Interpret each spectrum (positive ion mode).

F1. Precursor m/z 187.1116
187.1116 = 100 "C13H15O+ precursor"
117.0701 = 25 "C9H9+ (C4H6O lost)"
159.1167 = 11 "C12H15+ (CO lost)"
145.0645 = 11 "C10H9O+ (C3H6 lost)"
145.1007 = 8 "C11H13+ (C2H2O lost)"
162.0619 = 8
131.0855 = 6 "C10H11+ (C3H4O lost)"
172.0874 = 3
Call: Composition C13H15O+; not identified further. RT = 361 s

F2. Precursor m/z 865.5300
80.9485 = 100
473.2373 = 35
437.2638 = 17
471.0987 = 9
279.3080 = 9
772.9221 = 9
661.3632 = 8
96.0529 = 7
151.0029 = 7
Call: No confident match or formula. RT = 347 s

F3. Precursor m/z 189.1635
189.1638 = 100 "C14H21+ precursor"
95.0860 = 30 "C7H11+ (C7H10 lost)"
133.1012 = 28 "C10H13+ (C4H8 lost)"
81.0705 = 20 "C6H9+"
107.0859 = 19 "C8H11+ (C6H10 lost)"
93.0704 = 15 "C7H9+ (C7H12 lost)"
147.1168 = 14 "C11H15+ (C3H6 lost)"
119.0857 = 12 "C9H11+ (C5H10 lost)"
161.1324 = 11 "C12H17+ (C2H4 lost)"
105.0703 = 11 "C8H9+ (C6H12 lost)"
109.1015 = 9 "C8H13+ (C6H8 lost)"
121.1013 = 5 "C9H13+ (C5H8 lost)"
91.0547 = 4 "C7H7+ (C7H14 lost)"
67.0550 = 3 "C5H7+"
171.1168 = 3
79.0547 = 2 "C6H7+"
145.1012 = 2 "C11H13+ (C3H8 lost)"
55.0550 = 1 "C4H7+"
Call: Composition C14H21+; not identified further. RT = 344 s

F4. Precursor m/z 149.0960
149.0962 = 100 "C10H13O+ precursor"
93.0704 = 37 "C7H9+ (C3H4O lost)"
121.1014 = 28 "C9H13+ (CO lost)"
107.0857 = 21 "C8H11+ (C2H2O lost)"
121.0285 = 17
81.0707 = 11 "C6H9+ (C4H4O lost)"
79.0548 = 8 "C6H7+ (C4H6O lost)"
105.0702 = 8 "C8H9+ (C2H4O lost)"
91.0543 = 7 "C7H7+ (C3H6O lost)"
119.0858 = 5 "C9H11+ (CH2O lost)"
126.9721 = 5
67.9356 = 5
67.0550 = 4 "C5H7+ (C5H6O lost)"
121.0645 = 4 "C8H9O+ (C2H4 lost)"
140.9512 = 4
109.0651 = 3 "C7H9O+ (C3H4 lost)"
108.8857 = 3
69.0704 = 3 "C5H9+ (C5H4O lost)"
Call: Composition C10H13O+; not identified further. RT = 378 s

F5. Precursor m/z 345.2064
203.1065 = 100 "C13H15O2+"
345.2065 = 64 "C21H29O4+ precursor"
243.1739 = 12 "C17H23O+"
243.1377 = 12 "C16H19O2+"
285.1852 = 11 "C19H25O2+ (C2H4O2 lost)"
229.1221 = 8 "C15H17O2+"
215.1061 = 8 "C14H15O2+"
177.0740 = 8
187.0754 = 6 "C12H11O2+"
139.8382 = 6
299.1840 = 5
155.1373 = 4
62.9827 = 4
Call: C21H29O4+; most likely C21H28O4 as [M+H]+. No structure assigned. Likely class: Prenol lipids. RT = 340 s.
Ranked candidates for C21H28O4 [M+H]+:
- COC(=O)C1(C)CCCC2(C)c3cc(O)c(C(C)C)cc3C(=O)CC12, p=13%
- COC(=O)C1(C)CCCC2(C)c3cc(OC)c(C(C)=O)cc3CCC12, p=10%
- COC(=O)C1(C)CCCC2(C)c3ccc(C(C)C)cc3OC(=O)CC12, p=5%
- not listed, p=72%

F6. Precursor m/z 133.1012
133.1012 = 100 "C10H13+ precursor"
105.0702 = 70 "C8H9+ (C2H4 lost)"
91.0546 = 30 "C7H7+ (C3H6 lost)"
131.0854 = 8
100.0585 = 5
Call: Composition C10H13+; not identified further. RT = 337 s

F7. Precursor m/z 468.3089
104.1074 = 100 "C5H14NO+"
184.0735 = 81 "C5H15NO4P+"
468.3105 = 12 "C22H47NO7P+ precursor"
86.0969 = 12 "C5H12N+"
171.8420 = 8
318.1904 = 7
159.9288 = 7
107.0859 = 7 "C8H11+"
60.0815 = 7 "C3H10N+"
52.0577 = 6
81.0707 = 6 "C6H9+"
58.0819 = 6
57.9964 = 5
Call: [M+H]+ of LPC 14:0, C22H46NO7P (rule-based lipid annotation). RT = 338 s

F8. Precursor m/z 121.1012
93.0704 = 100 "C7H9+ (C2H4 lost)"
121.1014 = 88 "C9H13+ precursor"
79.0548 = 50 "C6H7+ (C3H6 lost)"
105.0703 = 24 "C8H9+ (CH4 lost)"
67.0550 = 14 "C5H7+ (C4H6 lost)"
91.0547 = 13 "C7H7+ (C2H6 lost)"
95.0496 = 7
55.0550 = 7 "C4H7+ (C5H6 lost)"
94.0737 = 6
119.0856 = 4
Call: Composition C9H13+; not identified further. RT = 344 s

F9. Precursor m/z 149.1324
93.0705 = 100 "C7H9+ (C4H8 lost)"
149.1325 = 90 "C11H17+ precursor"
121.1016 = 65 "C9H13+ (C2H4 lost)"
107.0859 = 45 "C8H11+ (C3H6 lost)"
121.0287 = 34
91.0548 = 22 "C7H7+ (C4H10 lost)"
105.0701 = 21 "C8H9+ (C3H8 lost)"
79.0551 = 18 "C6H7+ (C5H10 lost)"
81.0707 = 16 "C6H9+ (C5H8 lost)"
67.9356 = 15
140.9507 = 12
118.0427 = 10
Call: Composition C11H17+; not identified further. RT = 380 s

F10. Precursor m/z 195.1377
135.1169 = 100 "C10H15+ (C2H4O2 lost)"
81.0705 = 57 "C6H9+"
177.1274 = 29 "C12H17O+ (H2O lost)"
93.0704 = 29 "C7H9+"
107.0859 = 20 "C8H11+ (C4H8O2 lost)"
95.0860 = 17 "C7H11+"
195.1381 = 16 "C12H19O2+ precursor"
149.1326 = 12 "C11H17+ (CH2O2 lost)"
159.1169 = 12 "C12H15+ (2 H2O lost)"
133.1013 = 11 "C10H13+ (C2H6O2 lost)"
121.1013 = 7 "C9H13+ (C3H6O2 lost)"
135.0443 = 7
136.1201 = 5
79.0549 = 5 "C6H7+"
55.0550 = 5 "C4H7+"
101.0600 = 5 "C5H9O2+ (C7H10 lost)"
135.0806 = 4 "C9H11O+ (C3H8O lost)"
121.0652 = 4
Call: Composition C12H19O2+; not identified further. RT = 343 s

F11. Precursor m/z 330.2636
76.0399 = 100 "C2H6NO2+"
312.2533 = 18 "C18H34NO3+ (H2O lost)"
121.1017 = 16 "C9H13+"
135.1169 = 13 "C10H15+"
83.0861 = 11 "C6H11+"
69.0705 = 11 "C5H9+"
97.1016 = 10 "C7H13+"
97.0655 = 8 "C6H9O+"
203.1064 = 7
81.0706 = 7 "C6H9+"
219.2096 = 7
95.0860 = 6 "C7H11+"
93.0705 = 6 "C7H9+"
237.2202 = 5
107.0860 = 5 "C8H11+"
109.1016 = 5 "C8H13+"
71.0864 = 5 "C5H11+"
55.0551 = 4 "C4H7+"
Call: C18H35NO4, seen as [M+H]+. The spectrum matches 3-hydroxyhexadecanoyl glycine, CCCCCCCCCCCCCC(O)CC(=O)NCC(=O)O (MSI level 2). Chain, branch and double-bond positions are not determined. RT = 389 s

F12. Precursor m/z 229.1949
229.1950 = 100 "C17H25+ precursor"
159.1170 = 11 "C12H15+ (C5H10 lost)"
135.1169 = 10 "C10H15+ (C7H10 lost)"
173.1328 = 10 "C13H17+ (C4H8 lost)"
133.1013 = 10 "C10H13+ (C7H12 lost)"
147.1167 = 9 "C11H15+ (C6H10 lost)"
121.1015 = 9 "C9H13+"
81.0704 = 9 "C6H9+"
93.0703 = 7 "C7H9+"
95.0859 = 7 "C7H11+"
119.0857 = 7 "C9H11+"
187.1477 = 6 "C14H19+ (C3H6 lost)"
107.0858 = 6 "C8H11+"
105.0703 = 6 "C8H9+"
145.1014 = 5 "C11H13+ (C6H12 lost)"
149.1323 = 4 "C11H17+ (C6H8 lost)"
109.1014 = 4 "C8H13+"
131.0856 = 4 "C10H11+ (C7H14 lost)"
Call: Composition C17H25+; not identified further. RT = 343 s

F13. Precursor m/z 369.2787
369.2789 = 100 "C25H37O2+ precursor"
159.1169 = 83 "C12H15+"
105.0702 = 47 "C8H9+"
161.1327 = 46 "C12H17+"
133.1011 = 41 "C10H13+"
173.1323 = 32 "C13H17+"
147.1167 = 31 "C11H15+"
199.1485 = 29 "C15H19+"
119.0858 = 27 "C9H11+"
107.0859 = 26 "C8H11+"
213.1647 = 23 "C16H21+"
81.0704 = 23 "C6H9+"
115.0759 = 23 "C6H11O2+"
95.0859 = 22 "C7H11+"
131.0855 = 22 "C10H11+"
145.1015 = 21 "C11H13+"
175.1483 = 18 "C13H19+"
135.1167 = 17 "C10H15+"
Call: Composition C25H37O2+; not identified further. Likely class: Steroids and steroid derivatives. RT = 374 s

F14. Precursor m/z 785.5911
357.2787 = 100 "C24H37O2+"
339.2683 = 12 "C24H35O+"
358.2820 = 11
215.1795 = 8 "C16H23+"
161.1324 = 6 "C12H17+"
135.1170 = 6 "C10H15+"
195.1378 = 6 "C12H19O2+"
95.0860 = 6 "C7H11+"
175.1479 = 5 "C13H19+"
81.0704 = 5 "C6H9+"
243.2105 = 5 "C18H27+"
321.2575 = 5 "C24H33+"
221.1539 = 5 "C14H21O2+"
247.1692 = 5 "C16H23O2+"
147.1168 = 4 "C11H15+"
149.1326 = 4 "C11H17+"
109.1015 = 4
189.1641 = 4
Call: Composition C48H81O8+; not identified further. Likely class: Steroids and steroid derivatives. RT = 345 s.
Ranked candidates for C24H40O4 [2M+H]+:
- Deoxycholic acid, CC(CCC(=O)O)C1CCC2C3CCC4CC(O)CCC4(C)C3CC(O)C12C, p=30%
- ChenoDeoxyCholic acid, CC(CCC(=O)O)C1CCC2C3C(O)CC4CC(O)CCC4(C)C3CCC12C, p=13%
- Hyodeoxycholic acid, CC(CCC(=O)O)C1CCC2C3CC(O)C4CC(O)CCC4(C)C3CCC12C, p=5%
- CC(CCC(=O)O)C1CCC2C3CCC4CC(O)CCC4(C)C3C(O)CC12C, p=4%
- 1beta,3alpha-Dihydroxy-5beta-cholan-24-oic Acid, CC(CCC(=O)O)C1CCC2C3CCC4CC(O)CC(O)C4(C)C3CCC12C, p=3%
- not listed, p=45%

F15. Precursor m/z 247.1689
247.1692 = 100 "C16H23O2+ precursor"
187.1482 = 45 "C14H19+ (C2H4O2 lost)"
119.0858 = 35 "C9H11+"
133.1012 = 29 "C10H13+"
211.1481 = 25 "C16H19+ (2 H2O lost)"
229.1587 = 24 "C16H21O+ (H2O lost)"
105.0703 = 19 "C8H9+"
81.0705 = 17 "C6H9+"
147.1167 = 15 "C11H15+"
145.1014 = 15 "C11H13+"
185.1322 = 12 "C14H17+ (C2H6O2 lost)"
107.0858 = 12 "C8H11+"
124.0872 = 11
95.0860 = 11 "C7H11+"
169.1011 = 10 "C13H13+ (C3H10O2 lost)"
187.1120 = 10 "C13H15O+ (C3H8O lost)"
159.1168 = 10 "C12H15+ (C4H8O2 lost)"
201.1640 = 10 "C15H21+ (CH2O2 lost)"
Call: Composition C16H23O2+; not identified further. RT = 344 s

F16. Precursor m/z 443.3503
149.0961 = 100 "C10H13O+"
443.3505 = 39 "C29H47O3+ precursor"
425.3448 = 12
109.1015 = 11 "C8H13+"
81.0708 = 9 "C6H9+"
161.1331 = 9 "C12H17+"
121.1015 = 9 "C9H13+"
95.0859 = 9 "C7H11+"
119.0864 = 8 "C9H11+"
289.1794 = 8 "C18H25O3+"
147.1170 = 7 "C11H15+"
406.3737 = 7
124.0142 = 7
145.1008 = 7 "C11H13+"
83.0865 = 7 "C6H11+"
123.1174 = 7 "C9H15+"
198.8407 = 6
65.9726 = 6
Call: Composition C29H47O3+; not identified further. RT = 367 s.
Ranked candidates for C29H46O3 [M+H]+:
- 7-Oxocholesteryl acetate, CC(=O)OC1CCC2(C)C(=CC(=O)C3C2CCC2(C)C(C(C)CCCC(C)C)CCC32)C1, p=35%
- CC(C)=CCCC(C)=CCCC(C)=CCCC(C)(O)CCc1c(C)c(O)c(C)c(C)c1O, p=4%
- 4beta-methylzymosterol-4alpha-carboxylate, CC(C)=CCCC(C)C1CCC2C3=C(CCC21C)C1(C)CCC(O)C(C)(C(=O)O)C1CC3, p=3%
- not listed, p=58%

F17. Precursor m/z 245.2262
245.2261 = 100 "C18H29+ precursor"
133.1012 = 29 "C10H13+"
119.0859 = 27 "C9H11+"
147.1169 = 27 "C11H15+ (C7H14 lost)"
161.1325 = 26 "C12H17+ (C6H12 lost)"
121.1013 = 20 "C9H13+"
81.0705 = 18 "C6H9+"
175.1481 = 17 "C13H19+ (C5H10 lost)"
95.0859 = 17 "C7H11+"
107.0860 = 16 "C8H11+"
149.1325 = 16 "C11H17+ (C7H12 lost)"
135.1172 = 15 "C10H15+"
93.0704 = 14 "C7H9+"
105.0705 = 13 "C8H9+"
189.1633 = 12 "C14H21+ (C4H8 lost)"
163.1479 = 12 "C12H19+ (C6H10 lost)"
67.0550 = 10 "C5H7+"
109.1014 = 10 "C8H13+"
Call: Composition C18H29+; not identified further. RT = 374 s

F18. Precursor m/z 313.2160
253.1948 = 100 "C19H25+ (C2H4O2 lost)"
263.2367 = 51
95.0860 = 50 "C7H11+"
245.2262 = 46
81.0704 = 45 "C6H9+"
83.0861 = 45 "C6H11+"
69.0705 = 44 "C5H9+"
97.1016 = 40 "C7H13+"
109.1014 = 30 "C8H13+"
185.0963 = 25 "C13H13O+"
57.0707 = 23 "C4H9+"
133.1012 = 23 "C10H13+"
121.1013 = 23 "C9H13+"
159.1169 = 22 "C12H15+"
147.1168 = 22 "C11H15+"
107.0857 = 21 "C8H11+"
313.2167 = 19 "C21H29O2+ precursor"
149.1326 = 19 "C11H17+"
Call: Composition C21H29O2+; not identified further. RT = 375 s

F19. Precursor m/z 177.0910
177.0910 = 100 "C11H13O2+ precursor"
149.0966 = 17 "C10H13O+ (CO lost)"
121.0650 = 13 "C8H9O+ (C3H4O lost)"
119.0494 = 9 "C8H7O+ (C3H6O lost)"
91.0547 = 6 "C7H7+ (C4H6O2 lost)"
121.1012 = 6 "C9H13+ (C2O2 lost)"
131.0855 = 5 "C10H11+ (CH2O2 lost)"
159.0812 = 4 "C11H11O+ (H2O lost)"
162.0681 = 4 "C10H10O2+•"
58.0659 = 4
107.0859 = 3 "C8H11+ (C3H2O2 lost)"
93.0708 = 3 "C7H9+ (C4H4O2 lost)"
95.0858 = 3 "C7H11+ (C4H2O2 lost)"
145.0282 = 2
135.1165 = 2
102.9259 = 2
159.1161 = 2
77.0661 = 2
Call: Composition C11H13O2+; not identified further. RT = 388 s

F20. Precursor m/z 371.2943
371.2951 = 100 "C25H39O2+ precursor"
161.1326 = 63 "C12H17+"
147.1171 = 46 "C11H15+"
135.1172 = 40 "C10H15+"
81.0705 = 37 "C6H9+"
149.1328 = 33 "C11H17+"
121.1015 = 31 "C9H13+"
109.1014 = 30 "C8H13+"
95.0861 = 29 "C7H11+"
133.1015 = 27 "C10H13+"
115.0756 = 26 "C6H11O2+"
175.1481 = 24 "C13H19+"
107.0860 = 22 "C8H11+"
93.0705 = 18 "C7H9+"
215.1797 = 18 "C16H23+"
189.1631 = 16
235.1694 = 16 "C15H23O2+"
163.1486 = 16 "C12H19+"
Call: Composition C25H39O2+; not identified further. Likely class: Steroids and steroid derivatives. RT = 357 s

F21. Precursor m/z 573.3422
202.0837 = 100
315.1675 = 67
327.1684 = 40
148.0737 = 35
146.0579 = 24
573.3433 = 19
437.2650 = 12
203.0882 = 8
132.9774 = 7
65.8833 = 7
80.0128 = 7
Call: Unknown. RT = 348 s

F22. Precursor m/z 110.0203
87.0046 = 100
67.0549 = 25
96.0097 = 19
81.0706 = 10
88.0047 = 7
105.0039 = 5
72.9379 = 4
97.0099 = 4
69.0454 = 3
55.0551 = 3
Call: No confident match or formula. RT = 366 s

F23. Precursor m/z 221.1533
161.1325 = 100 "C12H17+ (C2H4O2 lost)"
221.1535 = 67 "C14H21O2+ precursor"
107.0859 = 37 "C8H11+"
203.1431 = 33 "C14H19O+ (H2O lost)"
119.0857 = 23 "C9H11+"
105.0704 = 17 "C8H9+"
175.1482 = 16 "C13H19+ (CH2O2 lost)"
93.0704 = 16 "C7H9+"
159.1169 = 15 "C12H15+ (C2H6O2 lost)"
185.1325 = 15 "C14H17+ (2 H2O lost)"
81.0704 = 15 "C6H9+"
133.1015 = 12 "C10H13+ (C4H8O2 lost)"
165.0912 = 11 "C10H13O2+ (C4H8 lost)"
121.1017 = 10 "C9H13+"
95.0862 = 9 "C7H11+"
127.0755 = 7 "C7H11O2+ (C7H10 lost)"
161.0959 = 7 "C11H13O+ (C3H8O lost)"
147.0803 = 7 "C10H11O+ (C4H10O lost)"
Call: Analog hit: Walleminone | C=C1CC(O)C(O)C(C)C(=O)CC2C1CC2(C)C | [M+H-H2O]+ | delta -14.0157 | -CH2. That gives C14H21O2+. Treat the relationship as a lead only. RT = 343 s

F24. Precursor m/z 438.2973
266.2843 = 100 "C18H36N+"
284.2950 = 44 "C18H38NO+"
438.2965 = 20 "C21H45NO6P+ precursor"
420.2863 = 15
84.0813 = 14 "C5H10N+"
69.0706 = 8
155.0106 = 7 "C3H8O5P+"
95.0861 = 7 "C7H11+"
267.2886 = 6
107.0860 = 5
248.2105 = 5
413.5066 = 4
133.0928 = 4
76.0380 = 4
53.9188 = 4
70.0460 = 3
Call: Level 3: C21H44NO6P | [M+H]+ | LPE O-16:1 or isomer. Class: ether lysophosphatidylethanolamine. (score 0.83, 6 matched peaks). RT = 382 s

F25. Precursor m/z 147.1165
147.1169 = 100 "C11H15+ precursor"
105.0703 = 75 "C8H9+ (C3H6 lost)"
119.0857 = 51 "C9H11+ (C2H4 lost)"
91.0547 = 26 "C7H7+ (C4H8 lost)"
124.0151 = 8
123.9646 = 6
67.0550 = 5 "C5H7+ (C6H8 lost)"
81.0704 = 5 "C6H9+ (C5H6 lost)"
79.0549 = 4 "C6H7+ (C5H8 lost)"
55.0551 = 4 "C4H7+ (C7H8 lost)"
106.0733 = 4
93.0703 = 4 "C7H9+ (C4H6 lost)"
145.1014 = 3
69.0706 = 3 "C5H9+ (C6H6 lost)"
120.0892 = 3
117.0700 = 3
Call: Composition C11H15+; not identified further. RT = 345 s

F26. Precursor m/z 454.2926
313.2736 = 100 "C19H37O3+"
62.0609 = 25 "C2H8NO+"
155.0103 = 15 "C3H8O5P+"
95.0858 = 14 "C7H11+"
282.2801 = 9 "C18H36NO+"
85.1016 = 8 "C6H13+"
71.0861 = 8 "C5H11+"
83.0858 = 7 "C6H11+"
57.0708 = 6 "C4H9+"
52.9507 = 4
Call: Lipid: LPE 16:0 (C21H44NO7P, [M+H]+). RT = 371 s

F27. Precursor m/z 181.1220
121.1014 = 100 "C9H13+ (C2H4O2 lost)"
140.0684 = 25
163.1114 = 20 "C11H15O+ (H2O lost)"
93.0703 = 15 "C7H9+ (C4H8O2 lost)"
135.1168 = 9 "C10H15+ (CH2O2 lost)"
181.1221 = 9 "C11H17O2+ precursor"
145.1014 = 8 "C11H13+ (2 H2O lost)"
107.0858 = 8 "C8H11+ (C3H6O2 lost)"
116.9721 = 7
67.0550 = 7 "C5H7+"
119.0859 = 7 "C9H11+ (C2H6O2 lost)"
81.0707 = 5 "C6H9+"
79.0550 = 5 "C6H7+"
91.0550 = 4 "C7H7+ (C4H10O2 lost)"
74.0970 = 4
122.1049 = 3
166.0774 = 3
Call: C11H17O2+; most likely C11H16O2 as [M+H]+. No structure assigned. RT = 347 s

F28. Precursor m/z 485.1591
195.0289 = 100 "C9H7O5+"
297.0757 = 70 "C17H13O5+"
391.1176 = 64 "C23H19O6+ (C6H6O lost)"
285.0757 = 47 "C16H13O5+"
107.0495 = 45 "C7H7O+"
379.1180 = 37 "C22H19O6+"
271.0601 = 31 "C15H11O5+"
183.0287 = 29 "C8H7O5+"
165.0183 = 29 "C8H5O4+"
177.0181 = 24 "C9H5O4+"
121.0651 = 19 "C8H9O+"
273.0747 = 16
289.0703 = 15 "C15H13O6+"
253.0494 = 11 "C15H9O4+"
299.2584 = 8
392.1223 = 7
298.0787 = 6
88.0399 = 5
Call: C29H25O7+; most likely C29H24O7 as [M+H]+. No structure assigned. Likely class: Diarylheptanoids. RT = 348 s

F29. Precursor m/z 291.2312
149.1325 = 100 "C11H17+"
135.1170 = 94 "C10H15+"
291.2317 = 94 "C19H31O2+ precursor"
95.0860 = 42 "C7H11+"
107.0859 = 41 "C8H11+"
121.1015 = 40 "C9H13+"
109.1016 = 30 "C8H13+"
93.0704 = 30 "C7H9+"
81.0707 = 29 "C6H9+"
97.1014 = 25 "C7H13+"
83.0861 = 22 "C6H11+"
163.1479 = 20 "C12H19+"
69.0706 = 17 "C5H9+"
235.1699 = 14 "C15H23O2+ (C4H8 lost)"
209.1532 = 14 "C13H21O2+ (C6H10 lost)"
147.1171 = 14 "C11H15+"
157.1222 = 13 "C9H17O2+"
139.1122 = 12 "C9H15O+"
Call: Composition C19H31O2+; not identified further. RT = 343 s

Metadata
Organism: Rattus norvegicus
MS platform: Q Exactive
Study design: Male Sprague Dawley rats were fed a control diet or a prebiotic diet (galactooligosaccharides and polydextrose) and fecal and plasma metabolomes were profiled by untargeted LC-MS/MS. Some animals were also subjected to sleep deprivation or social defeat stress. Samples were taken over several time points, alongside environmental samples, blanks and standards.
This injection: strain: Sprague Dawley; treatment: prebiotic diet (GOS and polydextrose); latitude and longitude as deposited: 42.06 N, 87.67 W; material: feces; extract: methanol-water methanol-water (1:1); method: C18 reverse phase, positive mode, Q Exactive; time: time point 2
Title: ONR Primary - Stool and Plasma
